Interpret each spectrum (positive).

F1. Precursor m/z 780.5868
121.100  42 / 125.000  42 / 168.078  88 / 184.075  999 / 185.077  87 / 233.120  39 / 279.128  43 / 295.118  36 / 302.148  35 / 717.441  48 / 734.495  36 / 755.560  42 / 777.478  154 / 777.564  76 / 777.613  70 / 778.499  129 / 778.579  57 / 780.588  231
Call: Best ion formula, uncertain: C45H83NO7P+. Likely class: Glycerophospholipids. RT = 10.7 min.
Assigned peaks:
- 780.588 = C45H83NO7P+ (precursor)
- 168.078 = C5H15NO3P+
- 125.000 = C2H6O4P+

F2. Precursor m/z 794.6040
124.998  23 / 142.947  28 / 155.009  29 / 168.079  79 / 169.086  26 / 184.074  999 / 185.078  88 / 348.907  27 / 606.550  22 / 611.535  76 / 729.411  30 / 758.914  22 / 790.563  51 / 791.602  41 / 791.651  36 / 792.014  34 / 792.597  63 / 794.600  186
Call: Level 3: PC O-38:5 | C46H84NO7P | [M+H]+. RT = 14.2 min.
Assigned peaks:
- 794.600 = C46H85NO7P+ (precursor)
- 184.074 = C5H15NO4P+
- 168.079 = C5H15NO3P+

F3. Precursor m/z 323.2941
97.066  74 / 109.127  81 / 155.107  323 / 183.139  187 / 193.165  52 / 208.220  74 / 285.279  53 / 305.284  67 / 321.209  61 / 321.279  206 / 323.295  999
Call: Best ion formula, uncertain: C21H39O2+. RT = 10.4 min.
Chance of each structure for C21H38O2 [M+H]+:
- 3-Hexadecyl-5-methylfuran-2(5H)-one, CCCCCCCCCCCCCCCCC1=CC(C)OC1=O (0.15)
- decyl undec-10-ynoate, C#CCCCCCCCCC(=O)OCCCCCCCCCC (0.05)
- none of these (0.80)
Assigned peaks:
- 323.295 = C21H39O2+ (precursor)
- 305.284 = C21H37O+ (H2O lost)
- 285.279 = C18H37O2+ (C3H2 lost)
- 183.139 = C11H19O2+ (C10H20 lost)
- 155.107 = C9H15O2+ (C12H24 lost)
- 97.066 = C6H9O+

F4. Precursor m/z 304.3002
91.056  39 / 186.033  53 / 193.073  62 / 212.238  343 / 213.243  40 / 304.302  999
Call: The ion is C21H38N+. Likely class: Benzene and substituted derivatives. RT = 11.6 min.
Assigned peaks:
- 304.302 = C21H38N+ (precursor)
- 212.238 = C14H30N+ (C7H8 lost)

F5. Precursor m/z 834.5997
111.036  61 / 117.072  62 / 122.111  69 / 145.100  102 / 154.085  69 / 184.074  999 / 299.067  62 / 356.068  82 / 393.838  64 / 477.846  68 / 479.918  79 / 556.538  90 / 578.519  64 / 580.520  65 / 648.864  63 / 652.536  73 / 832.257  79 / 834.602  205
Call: Fragments are those of a phosphatidylcholine. Mass fits PC 40:6, C48H84NO8P, as [M+H]+. RT = 14.2 min.
Assigned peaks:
- 834.602 = C48H85NO8P+ (precursor)
- 299.067 = C13H16O6P+
- 184.074 = C5H15NO4P+
- 145.100 = C11H13+

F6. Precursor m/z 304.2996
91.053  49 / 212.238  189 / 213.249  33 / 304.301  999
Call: The ion is C21H38N+. Likely class: Benzene and substituted derivatives. RT = 12.6 min.
Assigned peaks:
- 304.301 = C21H38N+ (precursor)
- 212.238 = C14H30N+ (C7H8 lost)
- 91.053 = C7H7+

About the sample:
Sample origin: Tunicata
Instrument: Bruker Maxis qTOF
Preparation in this study: Tunicate extracts analysed on a Bruker Maxis qTOF mass spectrometer.
This injection: setting: South Africa marine collection; method: Bruker Maxis qTOF; material: tunicate extract
Data set: South African Tunicate Collection
Keywords: Tunicates
Repository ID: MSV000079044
